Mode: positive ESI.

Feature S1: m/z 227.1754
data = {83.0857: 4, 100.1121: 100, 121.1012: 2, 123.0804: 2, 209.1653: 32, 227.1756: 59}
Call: The ion is C12H23N2O2+. Confidence 1.00. RT = 832 s.
Peaks: 100.1121 = C6H14N+; 209.1653 = C12H21N2O+ (H2O lost); 227.1756 = C12H23N2O2+ (precursor)

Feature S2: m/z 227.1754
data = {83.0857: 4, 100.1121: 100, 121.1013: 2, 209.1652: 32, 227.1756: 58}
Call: The ion is C12H23N2O2+. Confidence 1.00. RT = 827 s.
Peaks: 83.0857 = C6H11+; 100.1121 = C6H14N+; 209.1652 = C12H21N2O+ (H2O lost); 227.1756 = C12H23N2O2+ (precursor)

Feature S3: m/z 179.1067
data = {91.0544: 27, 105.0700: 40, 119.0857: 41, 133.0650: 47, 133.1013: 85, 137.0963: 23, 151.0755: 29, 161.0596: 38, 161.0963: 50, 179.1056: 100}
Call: The ion is C11H15O2+. Confidence 1.00. RT = 849 s.
Peaks: 91.0544 = C7H7+ (C4H8O2 lost); 105.0700 = C8H9+ (C3H6O2 lost); 119.0857 = C9H11+ (C2H4O2 lost); 133.0650 = C9H9O+ (C2H6O lost); 133.1013 = C10H13+ (CH2O2 lost); 137.0963 = C9H13O+ (C2H2O lost); 151.0755 = C9H11O2+ (C2H4 lost); 161.0963 = C11H13O+ (H2O lost); 179.1056 = C11H15O2+ (precursor)

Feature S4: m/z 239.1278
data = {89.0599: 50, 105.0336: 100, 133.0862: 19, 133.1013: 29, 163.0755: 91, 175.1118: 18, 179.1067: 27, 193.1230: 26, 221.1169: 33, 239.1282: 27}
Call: C13H19O4+; most likely C13H18O4 as [M+H]+. No structure assigned. Confidence 0.97. RT = 839 s.
Peaks: 89.0599 = C4H9O2+; 105.0336 = C7H5O+; 133.0862 = C6H13O3+; 133.1013 = C10H13+; 163.0755 = C10H11O2+ (C3H8O2 lost); 175.1118 = C12H15O+ (CH2O2 + H2O lost); 179.1067 = C11H15O2+ (C2H4O2 lost); 193.1230 = C12H17O2+ (CH2O2 lost); 221.1169 = C13H17O3+ (H2O lost); 239.1282 = C13H19O4+ (precursor)

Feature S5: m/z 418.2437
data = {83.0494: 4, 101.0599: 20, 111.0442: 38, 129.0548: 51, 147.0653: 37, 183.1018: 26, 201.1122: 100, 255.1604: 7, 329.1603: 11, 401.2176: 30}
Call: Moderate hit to (AA-BD)2 cylic, O=C1CCCCC(=O)OCCCCOC(=O)CCCCC(=O)OCCCCO1; C20H32O8 as [M+NH4]+. The formula is firmer than the structure. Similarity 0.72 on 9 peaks. RT = 840 s.
Peaks: 83.0494 = C5H7O+; 101.0599 = C5H9O2+; 111.0442 = C6H7O2+; 129.0548 = C6H9O3+; 147.0653 = C6H11O4+; 183.1018 = C10H15O3+; 201.1122 = C10H17O4+; 401.2176 = C20H33O8+ (NH3 lost)

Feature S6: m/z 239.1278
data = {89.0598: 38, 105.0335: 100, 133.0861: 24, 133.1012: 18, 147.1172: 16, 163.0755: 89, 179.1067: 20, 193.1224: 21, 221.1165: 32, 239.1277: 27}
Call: C13H19O4+; most likely C13H18O4 as [M+H]+. No structure assigned. Confidence 0.97. RT = 833 s.
Peaks: 89.0598 = C4H9O2+; 105.0335 = C7H5O+; 133.0861 = C6H13O3+; 133.1012 = C10H13+; 147.1172 = C11H15+ (C2H4O4 lost); 163.0755 = C10H11O2+ (C3H8O2 lost); 179.1067 = C11H15O2+ (C2H4O2 lost); 193.1224 = C12H17O2+ (CH2O2 lost); 221.1165 = C13H17O3+ (H2O lost); 239.1277 = C13H19O4+ (precursor)

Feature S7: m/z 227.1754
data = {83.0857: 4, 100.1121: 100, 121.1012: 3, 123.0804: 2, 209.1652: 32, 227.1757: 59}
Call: The ion is C12H23N2O2+. Confidence 1.00. RT = 838 s.
Peaks: 100.1121 = C6H14N+; 209.1652 = C12H21N2O+ (H2O lost); 227.1757 = C12H23N2O2+ (precursor)

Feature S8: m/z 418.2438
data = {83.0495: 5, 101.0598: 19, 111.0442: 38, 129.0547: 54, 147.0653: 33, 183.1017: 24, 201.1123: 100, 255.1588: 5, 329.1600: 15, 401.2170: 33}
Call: [M+NH4]+ of C20H32O8. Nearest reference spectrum (AA-BD)2 cylic, O=C1CCCCC(=O)OCCCCOC(=O)CCCCC(=O)OCCCCO1; the fit is partial, so an isomer is as likely. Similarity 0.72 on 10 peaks. RT = 799 s.
Peaks: 83.0495 = C5H7O+; 101.0598 = C5H9O2+; 111.0442 = C6H7O2+; 129.0547 = C6H9O3+; 147.0653 = C6H11O4+; 183.1017 = C10H15O3+; 201.1123 = C10H17O4+; 255.1588 = C14H23O4+; 401.2170 = C20H33O8+ (NH3 lost)

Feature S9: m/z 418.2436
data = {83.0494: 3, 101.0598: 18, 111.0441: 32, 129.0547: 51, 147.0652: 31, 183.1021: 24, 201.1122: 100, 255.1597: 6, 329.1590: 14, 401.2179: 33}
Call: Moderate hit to (AA-BD)2 cylic, O=C1CCCCC(=O)OCCCCOC(=O)CCCCC(=O)OCCCCO1; C20H32O8 as [M+NH4]+. The formula is firmer than the structure. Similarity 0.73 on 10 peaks. RT = 829 s.
Peaks: 83.0494 = C5H7O+; 101.0598 = C5H9O2+; 111.0441 = C6H7O2+; 129.0547 = C6H9O3+; 147.0652 = C6H11O4+; 183.1021 = C10H15O3+; 201.1122 = C10H17O4+; 255.1597 = C14H23O4+; 401.2179 = C20H33O8+ (NH3 lost)

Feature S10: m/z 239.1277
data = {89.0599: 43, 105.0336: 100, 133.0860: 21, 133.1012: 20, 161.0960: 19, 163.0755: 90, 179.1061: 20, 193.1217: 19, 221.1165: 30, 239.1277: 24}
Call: C13H19O4+; most likely C13H18O4 as [M+H]+. No structure assigned. Confidence 0.97. RT = 827 s.
Peaks: 89.0599 = C4H9O2+; 105.0336 = C7H5O+; 133.0860 = C6H13O3+; 133.1012 = C10H13+; 161.0960 = C11H13O+ (C2H6O3 lost); 163.0755 = C10H11O2+ (C3H8O2 lost); 179.1061 = C11H15O2+ (C2H4O2 lost); 193.1217 = C12H17O2+ (CH2O2 lost); 221.1165 = C13H17O3+ (H2O lost); 239.1277 = C13H19O4+ (precursor)

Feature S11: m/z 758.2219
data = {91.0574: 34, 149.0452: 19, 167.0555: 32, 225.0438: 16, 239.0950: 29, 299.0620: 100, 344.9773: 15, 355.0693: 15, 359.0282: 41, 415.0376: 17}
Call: Not annotated. RT = 777 s

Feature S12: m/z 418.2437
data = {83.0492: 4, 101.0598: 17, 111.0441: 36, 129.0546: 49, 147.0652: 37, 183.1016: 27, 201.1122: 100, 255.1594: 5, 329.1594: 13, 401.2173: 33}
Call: Tentative: (AA-BD)2 cylic (C20H32O8, [M+NH4]+), O=C1CCCCC(=O)OCCCCOC(=O)CCCCC(=O)OCCCCO1, or a close isomer. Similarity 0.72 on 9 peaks. RT = 834 s.
Peaks: 83.0492 = C5H7O+; 101.0598 = C5H9O2+; 111.0441 = C6H7O2+; 129.0546 = C6H9O3+; 147.0652 = C6H11O4+; 183.1016 = C10H15O3+; 201.1122 = C10H17O4+; 255.1594 = C14H23O4+; 401.2173 = C20H33O8+ (NH3 lost)

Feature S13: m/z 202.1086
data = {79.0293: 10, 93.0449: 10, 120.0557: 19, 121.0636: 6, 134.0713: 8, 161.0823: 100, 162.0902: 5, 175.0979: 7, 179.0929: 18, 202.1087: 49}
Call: The ion is C10H12N5+. Confidence 0.99. RT = 779 s.
Peaks: 79.0293 = C4H3N2+; 93.0449 = C5H5N2+; 120.0557 = C6H6N3+ (C4H6N2 lost); 134.0713 = C7H8N3+ (C3H4N2 lost); 161.0823 = C8H9N4+ (C2H3N lost); 175.0979 = C9H11N4+ (HCN lost); 202.1087 = C10H12N5+ (precursor)

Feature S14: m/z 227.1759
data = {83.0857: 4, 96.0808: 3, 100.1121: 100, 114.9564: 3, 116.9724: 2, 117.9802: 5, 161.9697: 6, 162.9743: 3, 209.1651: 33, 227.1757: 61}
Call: C12H23N2O2+; most likely C12H22N2O2 as [M+H]+. No structure assigned. Confidence 0.90. RT = 788 s.
Peaks: 83.0857 = C6H11+; 100.1121 = C6H14N+; 209.1651 = C12H21N2O+ (H2O lost); 227.1757 = C12H23N2O2+ (precursor)
Chance of each structure for C12H22N2O2 [M+H]+: 1,8-diazacyclotetradecane-2,7-dione, O=C1CCCCC(=O)NCCCCCCN1: 44%; other: 56%

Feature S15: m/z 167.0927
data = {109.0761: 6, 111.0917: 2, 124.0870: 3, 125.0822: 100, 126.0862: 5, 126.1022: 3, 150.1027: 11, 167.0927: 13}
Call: C7H11N4O+; most likely C7H10N4O as [M+H]+. No structure assigned. Likely class: Organonitrogen compounds. Confidence 0.95. RT = 779 s.
Peaks: 109.0761 = C6H9N2+ (CH2N2O lost); 125.0822 = C5H9N4+ (C2H2O lost); 167.0927 = C7H11N4O+ (precursor)
Chance of each structure for C7H10N4O [M+H]+: CC(=O)Nc1nc(C)nc(C)n1 (in silico): 6%; CC(=O)Nc1nnc(C)c(C)n1 (in silico): 5%; N-[6-(methylamino)pyrimidin-4-yl]acetamide, CNc1cc(NC(C)=O)ncn1: 4%; other: 85%

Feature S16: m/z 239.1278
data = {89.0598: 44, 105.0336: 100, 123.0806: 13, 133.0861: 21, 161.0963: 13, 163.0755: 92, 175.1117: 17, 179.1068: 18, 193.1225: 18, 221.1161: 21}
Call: C13H19O4+; most likely C13H18O4 as [M+H]+. No structure assigned. Likely class: Benzene and substituted derivatives. Confidence 0.95. RT = 815 s.
Peaks: 89.0598 = C4H9O2+; 105.0336 = C7H5O+; 123.0806 = C8H11O+; 133.0861 = C6H13O3+; 161.0963 = C11H13O+ (C2H6O3 lost); 163.0755 = C10H11O2+ (C3H8O2 lost); 175.1117 = C12H15O+ (CH2O2 + H2O lost); 179.1068 = C11H15O2+ (C2H4O2 lost); 193.1225 = C12H17O2+ (CH2O2 lost)

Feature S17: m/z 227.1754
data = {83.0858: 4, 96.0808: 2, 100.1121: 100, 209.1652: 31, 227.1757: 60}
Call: The ion is C12H23N2O2+. Confidence 1.00. RT = 821 s.
Peaks: 100.1121 = C6H14N+; 209.1652 = C12H21N2O+ (H2O lost); 227.1757 = C12H23N2O2+ (precursor)

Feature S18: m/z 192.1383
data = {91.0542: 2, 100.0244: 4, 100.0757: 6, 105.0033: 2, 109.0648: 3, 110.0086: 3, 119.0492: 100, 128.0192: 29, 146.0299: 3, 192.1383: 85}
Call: The ion is C12H18NO+. Likely class: Benzene and substituted derivatives. Confidence 1.00. RT = 786 s.
Peaks: 100.0757 = C5H10NO+ (C7H8 lost); 119.0492 = C8H7O+ (C4H11N lost); 192.1383 = C12H18NO+ (precursor)

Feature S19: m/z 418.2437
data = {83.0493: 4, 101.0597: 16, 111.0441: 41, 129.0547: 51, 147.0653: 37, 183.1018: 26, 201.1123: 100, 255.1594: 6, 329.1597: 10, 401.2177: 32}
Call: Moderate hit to (AA-BD)2 cylic, O=C1CCCCC(=O)OCCCCOC(=O)CCCCC(=O)OCCCCO1; C20H32O8 as [M+NH4]+. The formula is firmer than the structure. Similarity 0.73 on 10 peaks. RT = 817 s.
Peaks: 83.0493 = C5H7O+; 101.0597 = C5H9O2+; 111.0441 = C6H7O2+; 129.0547 = C6H9O3+; 147.0653 = C6H11O4+; 183.1018 = C10H15O3+; 201.1123 = C10H17O4+; 255.1594 = C14H23O4+; 401.2177 = C20H33O8+ (NH3 lost)

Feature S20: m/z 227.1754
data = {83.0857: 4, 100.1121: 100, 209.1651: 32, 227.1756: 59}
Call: The ion is C12H23N2O2+. Confidence 1.00. RT = 810 s.
Peaks: 83.0857 = C6H11+; 100.1121 = C6H14N+; 209.1651 = C12H21N2O+ (H2O lost); 227.1756 = C12H23N2O2+ (precursor)

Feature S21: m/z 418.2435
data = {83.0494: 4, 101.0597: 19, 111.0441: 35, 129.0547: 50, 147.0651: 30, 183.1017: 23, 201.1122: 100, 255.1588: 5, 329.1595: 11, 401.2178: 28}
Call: Level 3: C20H32O8 | [M+NH4]+ | (AA-BD)2 cylic or isomer | O=C1CCCCC(=O)OCCCCOC(=O)CCCCC(=O)OCCCCO1. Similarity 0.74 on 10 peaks. RT = 811 s.
Peaks: 83.0494 = C5H7O+; 101.0597 = C5H9O2+; 111.0441 = C6H7O2+; 129.0547 = C6H9O3+; 147.0651 = C6H11O4+; 183.1017 = C10H15O3+; 201.1122 = C10H17O4+; 255.1588 = C14H23O4+; 401.2178 = C20H33O8+ (NH3 lost)

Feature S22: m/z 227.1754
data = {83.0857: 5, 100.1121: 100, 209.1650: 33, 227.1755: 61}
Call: The ion is C12H23N2O2+. Confidence 1.00. RT = 804 s.
Peaks: 83.0857 = C6H11+; 100.1121 = C6H14N+; 209.1650 = C12H21N2O+ (H2O lost); 227.1755 = C12H23N2O2+ (precursor)

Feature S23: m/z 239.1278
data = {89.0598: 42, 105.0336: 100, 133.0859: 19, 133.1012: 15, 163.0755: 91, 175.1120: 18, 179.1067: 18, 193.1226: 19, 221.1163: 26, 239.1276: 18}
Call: C13H19O4+; most likely C13H18O4 as [M+H]+. No structure assigned. Confidence 0.96. RT = 822 s.
Peaks: 89.0598 = C4H9O2+; 105.0336 = C7H5O+; 133.0859 = C6H13O3+; 133.1012 = C10H13+; 163.0755 = C10H11O2+ (C3H8O2 lost); 175.1120 = C12H15O+ (CH2O2 + H2O lost); 179.1067 = C11H15O2+ (C2H4O2 lost); 193.1226 = C12H17O2+ (CH2O2 lost); 239.1276 = C13H19O4+ (precursor)

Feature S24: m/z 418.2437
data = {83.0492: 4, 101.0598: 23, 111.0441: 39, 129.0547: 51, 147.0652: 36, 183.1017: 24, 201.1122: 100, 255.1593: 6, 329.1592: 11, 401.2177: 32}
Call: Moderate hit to (AA-BD)2 cylic, O=C1CCCCC(=O)OCCCCOC(=O)CCCCC(=O)OCCCCO1; C20H32O8 as [M+NH4]+. The formula is firmer than the structure. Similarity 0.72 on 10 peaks. RT = 824 s.
Peaks: 83.0492 = C5H7O+; 101.0598 = C5H9O2+; 111.0441 = C6H7O2+; 129.0547 = C6H9O3+; 147.0652 = C6H11O4+; 183.1017 = C10H15O3+; 201.1122 = C10H17O4+; 255.1593 = C14H23O4+; 401.2177 = C20H33O8+ (NH3 lost)

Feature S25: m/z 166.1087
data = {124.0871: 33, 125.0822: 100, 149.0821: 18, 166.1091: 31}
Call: The ion is C7H12N5+. Confidence 1.00. RT = 777 s.
Peaks: 124.0871 = C6H10N3+ (CH2N2 lost); 125.0822 = C5H9N4+ (C2H3N lost); 149.0821 = C7H9N4+ (NH3 lost); 166.1091 = C7H12N5+ (precursor)

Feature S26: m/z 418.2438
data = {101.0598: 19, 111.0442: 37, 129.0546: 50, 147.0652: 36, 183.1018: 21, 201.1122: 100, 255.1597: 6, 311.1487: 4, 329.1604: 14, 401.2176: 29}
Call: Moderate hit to (AA-BD)2 cylic, O=C1CCCCC(=O)OCCCCOC(=O)CCCCC(=O)OCCCCO1; C20H32O8 as [M+NH4]+. The formula is firmer than the structure. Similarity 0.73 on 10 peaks. RT = 846 s.
Peaks: 101.0598 = C5H9O2+; 111.0442 = C6H7O2+; 129.0546 = C6H9O3+; 147.0652 = C6H11O4+; 183.1018 = C10H15O3+; 201.1122 = C10H17O4+; 255.1597 = C14H23O4+; 401.2176 = C20H33O8+ (NH3 lost)

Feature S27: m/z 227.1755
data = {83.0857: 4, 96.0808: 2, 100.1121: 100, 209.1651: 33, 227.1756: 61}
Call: The ion is C12H23N2O2+. Confidence 1.00. RT = 794 s.
Peaks: 100.1121 = C6H14N+; 209.1651 = C12H21N2O+ (H2O lost); 227.1756 = C12H23N2O2+ (precursor)

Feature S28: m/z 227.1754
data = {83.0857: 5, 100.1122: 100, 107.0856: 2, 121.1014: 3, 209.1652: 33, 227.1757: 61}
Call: The ion is C12H23N2O2+. Confidence 1.00. RT = 843 s.
Peaks: 83.0857 = C6H11+; 100.1122 = C6H14N+; 209.1652 = C12H21N2O+ (H2O lost); 227.1757 = C12H23N2O2+ (precursor)

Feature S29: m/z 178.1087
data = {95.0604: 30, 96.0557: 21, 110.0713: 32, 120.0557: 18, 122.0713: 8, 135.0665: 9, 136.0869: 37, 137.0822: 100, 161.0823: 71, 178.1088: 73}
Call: The ion is C8H12N5+. Confidence 1.00. RT = 781 s.
Peaks: 95.0604 = C5H7N2+ (C3H5N3 lost); 96.0557 = C4H6N3+ (C4H6N2 lost); 110.0713 = C5H8N3+ (C3H4N2 lost); 120.0557 = C6H6N3+ (C2H6N2 lost); 122.0713 = C6H8N3+ (C2H4N2 lost); 135.0665 = C6H7N4+ (C2H5N lost); 136.0869 = C7H10N3+ (CH2N2 lost); 137.0822 = C6H9N4+ (C2H3N lost); 161.0823 = C8H9N4+ (NH3 lost); 178.1088 = C8H12N5+ (precursor)

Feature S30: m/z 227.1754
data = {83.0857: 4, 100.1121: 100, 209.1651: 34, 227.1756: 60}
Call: The ion is C12H23N2O2+. Confidence 1.00. RT = 816 s.
Peaks: 83.0857 = C6H11+; 100.1121 = C6H14N+; 209.1651 = C12H21N2O+ (H2O lost); 227.1756 = C12H23N2O2+ (precursor)

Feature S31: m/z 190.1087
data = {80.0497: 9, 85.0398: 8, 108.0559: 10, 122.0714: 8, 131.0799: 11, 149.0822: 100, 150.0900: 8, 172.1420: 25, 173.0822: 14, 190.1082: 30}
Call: The ion is C9H12N5+. Confidence 0.99. RT = 779 s.
Peaks: 80.0497 = C5H6N+; 108.0559 = C5H6N3+ (C4H6N2 lost); 122.0714 = C6H8N3+ (C3H4N2 lost); 149.0822 = C7H9N4+ (C2H3N lost); 173.0822 = C9H9N4+ (NH3 lost); 190.1082 = C9H12N5+ (precursor)

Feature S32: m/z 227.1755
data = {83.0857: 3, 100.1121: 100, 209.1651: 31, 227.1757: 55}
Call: The ion is C12H23N2O2+. Confidence 1.00. RT = 799 s.
Peaks: 100.1121 = C6H14N+; 209.1651 = C12H21N2O+ (H2O lost); 227.1757 = C12H23N2O2+ (precursor)

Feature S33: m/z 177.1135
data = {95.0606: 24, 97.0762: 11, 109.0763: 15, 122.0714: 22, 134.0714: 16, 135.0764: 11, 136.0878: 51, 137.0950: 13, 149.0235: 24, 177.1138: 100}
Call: The ion is C9H13N4+. Confidence 1.00. RT = 780 s.
Peaks: 95.0606 = C5H7N2+ (C4H6N2 lost); 97.0762 = C5H9N2+ (C4H4N2 lost); 109.0763 = C6H9N2+ (C3H4N2 lost); 122.0714 = C6H8N3+ (C3H5N lost); 134.0714 = C7H8N3+ (C2H5N lost); 136.0878 = C7H10N3+ (C2H3N lost); 137.0950 = C7H11N3+•; 177.1138 = C9H13N4+ (precursor)

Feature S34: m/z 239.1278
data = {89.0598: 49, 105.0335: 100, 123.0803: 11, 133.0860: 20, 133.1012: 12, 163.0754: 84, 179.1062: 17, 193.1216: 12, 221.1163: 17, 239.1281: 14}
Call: C13H19O4+; most likely C13H18O4 as [M+H]+. No structure assigned. Likely class: Benzene and substituted derivatives. Confidence 0.95. RT = 810 s.
Peaks: 89.0598 = C4H9O2+; 105.0335 = C7H5O+; 123.0803 = C8H11O+; 133.0860 = C6H13O3+; 133.1012 = C10H13+; 163.0754 = C10H11O2+ (C3H8O2 lost); 179.1062 = C11H15O2+ (C2H4O2 lost); 193.1216 = C12H17O2+ (CH2O2 lost); 239.1281 = C13H19O4+ (precursor)

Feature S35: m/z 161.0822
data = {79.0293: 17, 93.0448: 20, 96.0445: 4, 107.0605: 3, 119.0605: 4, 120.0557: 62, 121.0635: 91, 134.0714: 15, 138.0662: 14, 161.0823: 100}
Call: The ion is C8H9N4+. Confidence 1.00. RT = 777 s.
Peaks: 79.0293 = C4H3N2+ (C4H6N2 lost); 93.0448 = C5H5N2+ (C3H4N2 lost); 119.0605 = C7H7N2+ (CH2N2 lost); 120.0557 = C6H6N3+ (C2H3N lost); 121.0635 = C6H7N3+•; 134.0714 = C7H8N3+ (HCN lost); 161.0823 = C8H9N4+ (precursor)

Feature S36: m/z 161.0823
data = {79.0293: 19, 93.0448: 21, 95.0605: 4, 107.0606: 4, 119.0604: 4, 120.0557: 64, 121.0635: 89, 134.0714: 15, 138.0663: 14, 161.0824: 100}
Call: The ion is C8H9N4+. Confidence 1.00. RT = 783 s.
Peaks: 79.0293 = C4H3N2+ (C4H6N2 lost); 93.0448 = C5H5N2+ (C3H4N2 lost); 95.0605 = C5H7N2+ (C3H2N2 lost); 107.0606 = C6H7N2+ (C2H2N2 lost); 119.0604 = C7H7N2+ (CH2N2 lost); 120.0557 = C6H6N3+ (C2H3N lost); 121.0635 = C6H7N3+•; 134.0714 = C7H8N3+ (HCN lost); 161.0824 = C8H9N4+ (precursor)

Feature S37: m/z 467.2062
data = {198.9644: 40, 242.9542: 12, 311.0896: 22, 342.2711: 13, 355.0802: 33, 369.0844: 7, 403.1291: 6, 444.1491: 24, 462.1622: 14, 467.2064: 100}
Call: No annotation. RT = 787 s

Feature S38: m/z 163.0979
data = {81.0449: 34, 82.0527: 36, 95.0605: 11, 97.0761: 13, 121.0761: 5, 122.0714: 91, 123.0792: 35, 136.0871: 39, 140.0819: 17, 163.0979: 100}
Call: The ion is C8H11N4+. Confidence 1.00. RT = 782 s.
Peaks: 81.0449 = C4H5N2+ (C4H6N2 lost); 95.0605 = C5H7N2+ (C3H4N2 lost); 97.0761 = C5H9N2+ (C3H2N2 lost); 121.0761 = C7H9N2+ (CH2N2 lost); 122.0714 = C6H8N3+ (C2H3N lost); 123.0792 = C6H9N3+•; 136.0871 = C7H10N3+ (HCN lost); 163.0979 = C8H11N4+ (precursor)

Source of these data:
Source given for the study: environmental samples
Mass spectrometer: Q Exactive
Study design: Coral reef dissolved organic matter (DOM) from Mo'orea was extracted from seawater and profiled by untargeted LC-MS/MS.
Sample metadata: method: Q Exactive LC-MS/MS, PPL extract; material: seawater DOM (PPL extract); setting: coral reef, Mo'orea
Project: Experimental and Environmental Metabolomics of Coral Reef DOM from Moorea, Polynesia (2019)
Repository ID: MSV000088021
